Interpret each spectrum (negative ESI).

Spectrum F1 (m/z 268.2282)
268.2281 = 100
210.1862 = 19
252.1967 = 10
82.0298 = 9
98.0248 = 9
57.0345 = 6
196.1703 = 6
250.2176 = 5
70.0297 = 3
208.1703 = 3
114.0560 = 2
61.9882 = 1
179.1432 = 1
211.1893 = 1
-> C16H30NO2-; most likely C16H31NO2 as [M-H]-. No structure assigned. CE 27.5.
Chance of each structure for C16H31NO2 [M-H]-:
  N-(2-hydroxy-2-methylpropyl)dodec-2-enamide, CCCCCCCCCC=CC(=O)NCC(C)(C)O (0.44)
  CC1CCC(C(C)C)C(CC(=O)NCC(C)(C)O)C1 (0.10)
  none of these (0.46)
Peak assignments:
  57.0345: C3H5O-
  70.0297: C3H4NO-
  82.0298: C4H4NO-
  98.0248: C4H4NO2-
  114.0560: C5H8NO2-
  196.1703: C12H22NO-
  208.1703: C13H22NO-
  210.1862: C13H24NO-
  250.2176: C16H28NO-
  252.1967: C15H26NO2-
  268.2281: C16H30NO2- precursor

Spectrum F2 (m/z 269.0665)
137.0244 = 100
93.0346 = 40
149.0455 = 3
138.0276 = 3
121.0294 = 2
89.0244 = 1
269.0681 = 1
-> C12H13O7-; most likely C12H14O7 as [M-H]-. No structure assigned. CE 27.5.
Chance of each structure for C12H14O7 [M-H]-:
  O=C(OCC1(O)COC(O)C1O)c1ccc(O)cc1 (0.05)
  O=C(O)c1ccc(OC2OC(CO)C(O)C2O)cc1 (0.05)
  O=C(O)c1ccccc1OC1OC(CO)C(O)C1O (0.03)
  none of these (0.87)
Peak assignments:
  93.0346: C6H5O-
  137.0244: C7H5O3-
  269.0681: C12H13O7- precursor

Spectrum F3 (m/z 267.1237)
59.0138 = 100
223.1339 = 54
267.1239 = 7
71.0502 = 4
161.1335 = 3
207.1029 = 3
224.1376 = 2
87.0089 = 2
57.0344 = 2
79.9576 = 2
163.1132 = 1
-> C14H19O5-; most likely C14H20O5 as [M-H]-. No structure assigned. CE 27.5.
Peak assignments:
  59.0138: C2H3O2-
  223.1339: C13H19O3-
  267.1239: C14H19O5- precursor

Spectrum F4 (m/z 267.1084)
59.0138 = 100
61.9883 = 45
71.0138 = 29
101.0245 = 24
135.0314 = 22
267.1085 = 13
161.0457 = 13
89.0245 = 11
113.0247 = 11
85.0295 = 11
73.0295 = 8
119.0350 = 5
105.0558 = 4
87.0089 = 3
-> Composition C10H19O8-; not identified further. CE 27.5.
Peak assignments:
  59.0138: C2H3O2-
  71.0138: C3H3O2-
  73.0295: C3H5O2-
  85.0295: C4H5O2-
  89.0245: C3H5O3-
  101.0245: C4H5O3-
  105.0558: C4H9O3-
  113.0247: C5H5O3-
  119.0350: C4H7O4-
  161.0457: C6H9O5-
  267.1085: C10H19O8- precursor

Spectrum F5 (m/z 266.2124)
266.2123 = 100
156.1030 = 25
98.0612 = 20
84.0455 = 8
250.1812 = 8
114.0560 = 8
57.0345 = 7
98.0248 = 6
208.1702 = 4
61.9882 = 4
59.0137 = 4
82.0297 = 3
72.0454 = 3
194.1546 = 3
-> Composition C16H28NO2-; not identified further. CE 27.5.
Peak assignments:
  57.0345: C3H5O-
  59.0137: C2H3O2-
  72.0454: C3H6NO-
  82.0297: C4H4NO-
  84.0455: C4H6NO-
  98.0248: C4H4NO2-
  98.0612: C5H8NO-
  114.0560: C5H8NO2-
  156.1030: C8H14NO2-
  194.1546: C12H20NO-
  250.1812: C15H24NO2-
  266.2123: C16H28NO2- precursor

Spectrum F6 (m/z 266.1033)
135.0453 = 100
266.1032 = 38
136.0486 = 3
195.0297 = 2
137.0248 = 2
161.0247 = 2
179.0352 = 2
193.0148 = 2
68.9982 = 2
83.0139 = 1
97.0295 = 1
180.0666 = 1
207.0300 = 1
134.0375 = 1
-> Tentative composition C13H16NO5-. CE 27.5.
Peak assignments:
  135.0453: C8H7O2-
  266.1032: C13H16NO5- precursor

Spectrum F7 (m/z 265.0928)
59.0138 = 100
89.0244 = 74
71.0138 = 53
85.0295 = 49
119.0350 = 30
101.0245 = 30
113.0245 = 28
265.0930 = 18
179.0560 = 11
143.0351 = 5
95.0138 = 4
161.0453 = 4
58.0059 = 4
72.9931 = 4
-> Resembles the [M-H]- spectrum of 2-methylidene-4-[(2R,3R,4S,5S,6R)-3,4,5-trihydroxy-6-(hydroxymethyl)oxan-2-yl]oxybutanoic acid (C=C(CCOC1OC(CO)C(O)C(O)C1O)C(=O)O, m/z 277.0929); the precursor differs by -C. Formula C10H18O8, [M-H]-. CE 27.5.
Peak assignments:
  59.0138: C2H3O2-
  71.0138: C3H3O2-
  72.9931: C2HO3-
  85.0295: C4H5O2-
  89.0244: C3H5O3-
  95.0138: C5H3O2-
  101.0245: C4H5O3-
  113.0245: C5H5O3-
  119.0350: C4H7O4-
  143.0351: C6H7O4-
  265.0930: C10H17O8- precursor

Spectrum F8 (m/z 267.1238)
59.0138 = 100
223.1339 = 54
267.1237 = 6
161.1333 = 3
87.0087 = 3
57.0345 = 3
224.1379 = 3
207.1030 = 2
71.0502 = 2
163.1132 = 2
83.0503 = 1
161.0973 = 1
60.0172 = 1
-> C14H19O5-; most likely C14H20O5 as [M-H]-. No structure assigned. CE 27.5.
Peak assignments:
  59.0138: C2H3O2-
  223.1339: C13H19O3-
  267.1237: C14H19O5- precursor

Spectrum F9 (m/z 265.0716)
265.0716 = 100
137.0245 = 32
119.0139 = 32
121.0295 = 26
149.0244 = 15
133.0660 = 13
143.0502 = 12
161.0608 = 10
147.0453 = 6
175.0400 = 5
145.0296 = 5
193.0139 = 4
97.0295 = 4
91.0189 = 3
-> Composition C13H13O6-; not identified further. CE 27.5.
Peak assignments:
  97.0295: C5H5O2-
  121.0295: C7H5O2-
  133.0660: C9H9O-
  137.0245: C7H5O3-
  143.0502: C10H7O-
  145.0296: C9H5O2-
  147.0453: C9H7O2-
  149.0244: C8H5O3-
  161.0608: C10H9O2-
  175.0400: C10H7O3-
  193.0139: C9H5O5-
  265.0716: C13H13O6- precursor

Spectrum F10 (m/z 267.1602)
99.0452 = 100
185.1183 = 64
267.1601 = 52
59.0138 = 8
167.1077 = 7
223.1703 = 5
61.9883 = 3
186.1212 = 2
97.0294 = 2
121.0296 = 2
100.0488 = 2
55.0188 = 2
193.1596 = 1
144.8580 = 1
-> C15H23O4-; most likely C15H24O4 as [M-H]-. No structure assigned. CE 27.5.
Peak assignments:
  59.0138: C2H3O2-
  99.0452: C5H7O2-
  167.1077: C10H15O2-
  185.1183: C10H17O3-
  223.1703: C14H23O2-
  267.1601: C15H23O4- precursor

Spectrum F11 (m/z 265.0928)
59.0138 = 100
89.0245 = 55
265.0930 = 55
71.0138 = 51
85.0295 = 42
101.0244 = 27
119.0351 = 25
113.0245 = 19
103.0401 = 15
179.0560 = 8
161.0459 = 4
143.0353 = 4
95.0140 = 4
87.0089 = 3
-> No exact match. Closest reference: 2-methylidene-4-[(2R,3R,4S,5S,6R)-3,4,5-trihydroxy-6-(hydroxymethyl)oxan-2-yl]oxybutanoic acid, C=C(CCOC1OC(CO)C(O)C(O)C1O)C(=O)O ([M-H]- 277.0929), shifted by -12.0000 (-C). Ion C10H17O8-, neutral C10H18O8. The formula is firmer than the structure. CE 27.5.
Peak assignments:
  59.0138: C2H3O2-
  71.0138: C3H3O2-
  85.0295: C4H5O2-
  87.0089: C3H3O3-
  89.0245: C3H5O3-
  95.0140: C5H3O2-
  101.0244: C4H5O3-
  103.0401: C4H7O3-
  113.0245: C5H5O3-
  119.0351: C4H7O4-
  143.0353: C6H7O4-
  265.0930: C10H17O8- precursor

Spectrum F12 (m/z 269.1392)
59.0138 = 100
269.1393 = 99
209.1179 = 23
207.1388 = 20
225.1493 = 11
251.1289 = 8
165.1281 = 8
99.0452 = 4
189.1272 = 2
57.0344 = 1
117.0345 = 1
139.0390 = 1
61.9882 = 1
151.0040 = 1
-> Composition C14H21O5-; not identified further. CE 27.5.
Peak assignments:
  59.0138: C2H3O2-
  165.1281: C11H17O-
  207.1388: C13H19O2-
  209.1179: C12H17O3-
  225.1493: C13H21O3-
  251.1289: C14H19O4-
  269.1393: C14H21O5- precursor

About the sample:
Source given for the study: Zanthoxylum armatum
Acquired on: Q Exactive
Title: Reference metabolome of Zanthoxylum armatum, several tissues, redundant spectra removed
